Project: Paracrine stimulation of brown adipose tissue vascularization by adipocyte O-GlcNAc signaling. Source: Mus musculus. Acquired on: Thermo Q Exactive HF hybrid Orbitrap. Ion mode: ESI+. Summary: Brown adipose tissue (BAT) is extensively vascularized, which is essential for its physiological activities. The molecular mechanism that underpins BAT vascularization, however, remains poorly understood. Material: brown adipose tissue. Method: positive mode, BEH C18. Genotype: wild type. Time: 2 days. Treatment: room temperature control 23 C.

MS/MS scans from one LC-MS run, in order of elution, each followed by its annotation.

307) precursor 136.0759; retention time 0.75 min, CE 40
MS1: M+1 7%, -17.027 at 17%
strong (>30%): 91.0544 [C7H7+ (CH3NO lost)] 119.0493 [C8H7O+ (NH3 lost)] 136.0759 [precursor]
medium (5-30%): 107.0494 [C7H7O+ (CH3N lost)]
weak (<5%): 81.0084 118.0653
Identity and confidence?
Ion formula C8H10NO+; adduct and structure open. May be an in-source fragment.

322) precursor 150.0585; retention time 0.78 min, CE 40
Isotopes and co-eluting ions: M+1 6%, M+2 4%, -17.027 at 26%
strong (>30%): 56.0498 [C3H6N+ (C2H6O2S lost)] 61.0109 [C2H5S+ (C3H7NO2 lost)] 102.0551 [C4H8NO2+ (CH4S lost)] 104.0530 [C4H10NS+ (CH2O2 lost)] 133.0320 [C5H9O2S+ (NH3 lost)]
medium (5-30%): 74.0238 [C2H4NO2+ (C3H8S lost)] 74.0602 [C3H8NO+ (C2H4OS lost)] 87.0265 [C4H7S+ (CH5NO2 lost)] 150.0587 [precursor]
weak (<5%): 84.0445 [C4H6NO+ (CH6OS lost)] 85.0286 [C4H5O2+ (CH7NS lost)]
Best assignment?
C5H11NO2S, seen as [M+H]+. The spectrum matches Methionine, CSCCC(N)C(=O)O (MSI level 2).

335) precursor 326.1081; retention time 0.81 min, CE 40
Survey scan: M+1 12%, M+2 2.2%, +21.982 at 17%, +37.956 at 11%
strong (>30%): 76.0395 [C2H6NO2+] 121.0286 [C7H5O2+] 167.0342 [C8H7O4+] 197.0448 [C9H9O5+] 290.0871 [C11H16NO8+ (2 H2O lost)]
medium (5-30%): 84.0445 [C4H6NO+] 95.0493 [C6H7O+] 112.0395 [C5H6NO2+] 123.0442 [C7H7O2+] 130.0502 142.0501 [C6H8NO3+] 151.0393 [C8H7O3+] 152.0343 [C7H6NO3+] 154.0501 [C7H8NO3+] 179.0343 [C9H7O4+] 188.0558 [C7H10NO5+] 196.0608 [C9H10NO4+] 214.0715 [C9H12NO5+] 215.0554 [C9H11O6+] 232.0820 [C9H14NO6+ (C2H6O4 lost)] 266.0084 272.0767 [C11H14NO7+ (3 H2O lost)]
Annotation?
Putatively N-Glycolylneuraminic acid (C11H19NO10, [M+H]+): C(O)C(O)C(O)C1OC(O)(C(=O)O)CC(O)C1NC(=O)CO No standard was run, so an isomer is possible. Compound class: Organic oxygen compounds / Organooxygen compounds.

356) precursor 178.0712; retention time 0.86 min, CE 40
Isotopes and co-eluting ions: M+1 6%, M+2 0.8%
strong (>30%): 86.0602 [C4H8NO+ (C2H4O4 lost)] 132.0657 [C5H10NO3+ (CH2O2 lost)]
medium (5-30%): 58.0654 [C3H8N+] 88.0395 [C3H6NO2+ (C3H6O3 lost)] 114.0552 [C5H8NO2+ (CH2O2 + H2O lost)] 178.0714 [precursor]
weak (<5%): 55.9347 60.0446 104.0709 [C4H10NO2+ (C2H2O3 lost)]
Identity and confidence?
Likely formula C6H11NO5 ([M+H]+, ion C6H12NO5+).
Chance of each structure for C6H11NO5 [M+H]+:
  2-(carboxymethylamino)-3-hydroxybutanoic acid, CC(O)C(NCC(=O)O)C(=O)O 0.35
  CNC(CC(O)C(=O)O)C(=O)O (in silico) 0.06
  something else 0.59

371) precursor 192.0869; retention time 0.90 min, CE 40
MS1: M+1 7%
strong (>30%): 100.0758 [C5H10NO+ (C2H4O4 lost)] 102.0550 [C4H8NO2+ (C3H6O3 lost)] 146.0813 [C6H12NO3+ (CH2O2 lost)]
medium (5-30%): 56.0498 [C3H6N+] 82.0652 [C5H8N+] 128.0707 [C6H10NO2+ (CH2O2 + H2O lost)] 151.9768 174.0763 [C7H12NO4+ (H2O lost)] 186.9293 192.0867 [precursor]
weak (<5%): 74.0601 84.0445 84.0808 [C5H10N+] 156.0658 [C7H10NO3+ (2 H2O lost)]
Identity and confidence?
Likely formula C7H13NO5 ([M+H]+, ion C7H14NO5+).
Chance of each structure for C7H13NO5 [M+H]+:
  CC(NC(C(=O)O)C(C)O)C(=O)O 0.20
  something else 0.80

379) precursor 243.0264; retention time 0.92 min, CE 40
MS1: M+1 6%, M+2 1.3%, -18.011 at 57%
strong (>30%): 98.9843 [H4O4P+]
medium (5-30%): 69.0336 [C4H5O+] 81.0336 [C5H5O+] 85.0285 [C4H5O2+] 109.0285 [C6H5O2+] 127.0391 [C6H7O3+] 243.0264 [precursor]
weak (<5%): 99.0442 [C5H7O2+] 225.0160
Annotation?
Ion formula C6H12O8P+; adduct and structure open. Class: Organooxygen compounds.

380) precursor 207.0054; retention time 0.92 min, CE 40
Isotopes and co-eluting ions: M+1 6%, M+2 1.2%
strong (>30%): 53.0389 [C4H5+] 81.0336 [C5H5O+] 109.0285 [C6H5O2+ (H3PO4 lost)]
medium (5-30%): 98.9843 [H4O4P+] 99.0442 [C5H7O2+] 127.0391 [C6H7O3+ (HPO3 lost)] 207.0055 [precursor]
weak (<5%): 179.0107 [C5H8O5P+ (CO lost)]
What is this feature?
Ion formula C6H8O6P+; adduct and structure open.

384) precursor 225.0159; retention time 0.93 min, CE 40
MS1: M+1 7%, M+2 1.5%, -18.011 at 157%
strong (>30%): 98.9843 [H4O4P+] 109.0285 [C6H5O2+] 127.0391 [C6H7O3+ (H3PO4 lost)]
medium (5-30%): 69.0336 [C4H5O+] 81.0336 [C5H5O+] 99.0441 [C5H7O2+] 171.9220 185.9013 201.9329 203.9119 225.0161 [precursor]
weak (<5%): 53.0389 [C4H5+] 55.9347 83.0129 85.0285 219.9431
Annotation?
Ion formula C6H10O7P+; adduct and structure open.

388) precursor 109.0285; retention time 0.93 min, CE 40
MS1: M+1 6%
strong (>30%): 53.0389 [C4H5+ (C2O2 lost)] 81.0336 [C5H5O+ (CO lost)]
medium (5-30%): 109.0285 [precursor]
Annotation?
Ion formula C6H5O2+; adduct and structure open. May be an in-source fragment.

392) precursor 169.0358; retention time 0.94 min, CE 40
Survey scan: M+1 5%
strong (>30%): 141.0409 [C4H5N4O2+ (CO lost)] 169.0358 [precursor]
medium (5-30%): 98.0351 [C3H4N3O+ (C2HNO2 lost)] 126.0300 [C4H4N3O2+ (HNCO lost)] 152.0093
weak (<5%): 70.0401 96.0194 [C3H2N3O+ (C2H3NO2 lost)] 124.0144 [C4H2N3O2+ (CH3NO lost)]
Identity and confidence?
[M+H]+ of Uric acid (C5H4N4O3); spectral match. O=c1[nH]c(=O)c2[nH]c(=O)[nH]c2[nH]1. Belongs to Organoheterocyclic compounds / Imidazopyrimidines.

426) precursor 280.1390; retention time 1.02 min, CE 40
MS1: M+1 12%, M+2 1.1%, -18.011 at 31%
strong (>30%): 216.1232 [C10H18NO4+ (CH2O2 + H2O lost)] 244.1181 [C11H18NO5+ (2 H2O lost)] 262.1285 [C11H20NO6+ (H2O lost)]
medium (5-30%): 72.0809 [C4H10N+] 84.0809 [C5H10N+] 97.0286 [C5H5O2+] 118.0864 [C5H12NO2+] 127.0392 130.0864 [C6H12NO2+] 198.1127 [C10H16NO3+ (CH6O4 lost)] 234.1339 [C10H20NO5+ (CH2O2 lost)]
weak (<5%): 69.0338 85.0286 [C4H5O2+] 87.0316 102.0914 [C5H12NO+] 112.0395 114.0916 [C6H12NO+] 143.0580 161.0684 280.1387 [precursor]
Best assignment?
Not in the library, but it fragments like a known compound (CC(C)(C)C(N)C(=O)OCC(=O)C(O)C(O)C(O)CO) offset by -14.0157 = -CH2. Formula C11H21NO7, [M+H]+. Reads as one CH2 fewer (demethylated form or lower homolog). The formula is firmer than the structure.

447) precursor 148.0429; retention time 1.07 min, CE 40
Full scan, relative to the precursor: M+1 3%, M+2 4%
strong (>30%): 74.0060 [C2H4NS+ (C3H6O2 lost)] 120.0115 [C3H6NO2S+ (C2H4 lost)] 148.0429 [precursor]
medium (5-30%): 84.0445 [C4H6NO+ (CH4OS lost)] 102.0009 [C3H4NOS+ (C2H6O lost)]
weak (<5%): 88.0217
Identity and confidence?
Ion formula C5H10NO2S+; adduct and structure open. Class: Carboxylic acids and derivatives.

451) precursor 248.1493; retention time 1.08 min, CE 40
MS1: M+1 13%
strong (>30%): 85.0285 [C4H5O2+] 248.1493 [precursor]
medium (5-30%): 60.0811 [C3H10N+] 103.0391 [C4H7O3+] 189.0759 [C8H13O5+ (C3H9N lost)]
weak (<5%): 144.1019 [C7H14NO2+] 145.0497
Best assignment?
[M+H]+ of CAR 4:0;O, C11H21NO5; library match, given at the level the spectrum supports. Only the carbons, unsaturation and extra oxygens of the chain are known.

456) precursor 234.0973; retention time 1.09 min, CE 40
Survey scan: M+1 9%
strong (>30%): 82.0653 [C5H8N+] 84.0446 [C4H6NO+] 110.0602 [C6H8NO+] 128.0708 [C6H10NO2+] 142.0865 [C7H12NO2+ (C2H4O4 lost)] 156.0658 [C7H10NO3+ (C2H6O3 lost)] 174.0764 [C7H12NO4+ (C2H4O2 lost)] 188.0921 [C8H14NO4+ (CH2O2 lost)] 234.0975 [precursor]
medium (5-30%): 85.0285 [C4H5O2+] 104.0707 [C4H10NO2+] 170.0814 [C8H12NO3+ (CH2O2 + H2O lost)] 184.0607 216.0868 [C9H14NO5+ (H2O lost)] 223.8940
weak (<5%): 102.0553 [C4H8NO2+] 188.9254
Which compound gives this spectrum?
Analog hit: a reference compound | CC(=O)OCC(NC(CCC(=O)O)C(=O)O)C(=O)O | [M+H]+ | delta -43.9898 | -CO2. Formula C9H15NO6, [M+H]+. The formula is firmer than the structure.

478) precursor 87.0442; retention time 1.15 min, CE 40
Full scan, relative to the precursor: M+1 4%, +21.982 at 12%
strong (>30%): 87.0442 [precursor]
medium (5-30%): 59.0494 [C3H7O+ (CO lost)]
weak (<5%): 65.0432 69.0337 [C4H5O+ (H2O lost)] 69.0701 81.0507
Best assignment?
Likely formula C4H6O2 ([M+H]+, ion C4H7O2+).
Chance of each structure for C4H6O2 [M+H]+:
  gamma-Butyrolactone, O=C1CCCO1 0.31
  CC(=O)C(C)=O 0.07
  Crotonic acid, CC=CC(=O)O 0.06
  something else 0.56

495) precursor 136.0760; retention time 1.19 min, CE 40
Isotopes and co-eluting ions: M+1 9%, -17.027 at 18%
strong (>30%): 91.0543 [C7H7+ (CH3NO lost)] 119.0492 [C8H7O+ (NH3 lost)] 136.0758 [precursor]
weak (<5%): 94.9007 107.0493 [C7H7O+ (CH3N lost)] 118.0652
Annotation?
Ion formula C8H10NO+; adduct and structure open. May be an in-source fragment.

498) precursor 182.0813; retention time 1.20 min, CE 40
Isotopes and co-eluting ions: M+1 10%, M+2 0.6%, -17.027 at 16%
strong (>30%): 119.0493 [C8H7O+ (CH5NO2 lost)] 123.0442 [C7H7O2+ (C2H5NO lost)] 136.0759 [C8H10NO+ (CH2O2 lost)] 165.0549 [C9H9O3+ (NH3 lost)]
medium (5-30%): 91.0544 [C7H7+ (C2H5NO3 lost)] 95.0493 [C6H7O+ (C3H5NO2 lost)] 147.0443 [C9H7O2+ (H2O + NH3 lost)]
weak (<5%): 182.0813 [precursor]
What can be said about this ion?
Level 2: Tyrosine | C9H11NO3 | [M+H]+ | NC(Cc1ccc(O)cc1)C(=O)O

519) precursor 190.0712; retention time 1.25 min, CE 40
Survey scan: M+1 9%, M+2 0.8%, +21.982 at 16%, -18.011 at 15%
strong (>30%): 84.0445 [C4H6NO+] 130.0501 [C5H8NO3+ (piece *CC(NC(C)=O)C(=O)O)]
medium (5-30%): 102.0551 [C4H8NO2+ (C3H4O3 lost)] 148.0607 [C5H10NO4+ (C2H2O lost)]
weak (<5%): 144.0658 [C6H10NO3+ (CH2O2 lost)]
What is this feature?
[M+H]+, C7H11NO5, CC(=O)NC(CCC(=O)O)C(=O)O, N-acetyl-dl-glutamic acid [level 2] Isomers are not excluded. (Organic acids and derivatives > Carboxylic acids and derivatives)

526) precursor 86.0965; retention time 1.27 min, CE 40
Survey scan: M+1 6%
strong (>30%): 69.0701 [C5H9+ (NH3 lost)] 86.0966 [precursor]
medium (5-30%): 56.0498 [C3H6N+ (C2H6 lost)] 57.0576 58.0655 [C3H8N+ (C2H4 lost)]
weak (<5%): 67.0545 71.0732
Identity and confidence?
Ion formula C5H12N+; adduct and structure open.

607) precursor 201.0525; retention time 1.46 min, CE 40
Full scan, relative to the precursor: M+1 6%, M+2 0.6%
strong (>30%): 98.9843 [H4O4P+] 127.0157 [C2H8O4P+ (C3H6O2 lost)]
weak (<5%): 116.9949
Best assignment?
Likely formula C5H13O6P ([M+H]+, ion C5H14O6P+).
Chance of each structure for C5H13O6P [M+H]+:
  2,3-dihydroxypropyl ethyl hydrogen phosphate, CCOP(=O)(O)OCC(O)CO 0.39
  1,3-dihydroxypropan-2-yl ethyl hydrogen phosphate, CCOP(=O)(O)OC(CO)CO 0.19
  something else 0.42

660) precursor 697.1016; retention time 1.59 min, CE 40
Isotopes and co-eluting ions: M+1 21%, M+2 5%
strong (>30%): 137.0460 [C5H5N4O+]
medium (5-30%): 97.0286 [C5H5O2+] 349.0544
What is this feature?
Ion formula C20H27N8O16P2+; adduct and structure open. Class: Purine nucleotides.
Chance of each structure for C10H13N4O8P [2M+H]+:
  Inosine-5'-monophosphate, O=c1nc[nH]c2c1ncn2C1OC(COP(=O)(O)O)C(O)C1O 0.30
  something else 0.70

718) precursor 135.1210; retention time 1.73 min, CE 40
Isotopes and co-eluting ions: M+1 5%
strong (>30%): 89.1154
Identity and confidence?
Not annotated.

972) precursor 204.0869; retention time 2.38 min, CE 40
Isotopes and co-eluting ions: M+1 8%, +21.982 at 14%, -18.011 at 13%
strong (>30%): 98.0602 [C5H8NO+] 117.0700 144.0657 [C6H10NO3+ (C2H4O2 lost)]
medium (5-30%): 116.0707 [C5H10NO2+ (C3H4O3 lost)] 145.0650 158.1178
weak (<5%): 55.9348 58.0655 [C3H8N+] 85.0286 115.0543 138.0551 [C7H8NO2+ (CH6O3 lost)] 155.0606 158.0816 [C7H12NO3+ (CH2O2 lost)] 162.0763 [C6H12NO4+ (C2H2O lost)]
What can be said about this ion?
Likely formula C8H13NO5 ([M+H]+, ion C8H14NO5+). Class: Carboxylic acids and derivatives.
Chance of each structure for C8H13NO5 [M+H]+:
  N2-Acetyl-aminoadipate, CC(=O)NC(CCCC(=O)O)C(=O)O 0.26
  something else 0.74

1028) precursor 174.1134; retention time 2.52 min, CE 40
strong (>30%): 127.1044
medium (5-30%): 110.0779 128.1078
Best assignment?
Not annotated.

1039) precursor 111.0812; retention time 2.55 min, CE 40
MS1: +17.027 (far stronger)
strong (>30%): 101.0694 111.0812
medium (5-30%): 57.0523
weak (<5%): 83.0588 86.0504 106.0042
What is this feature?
No annotation.
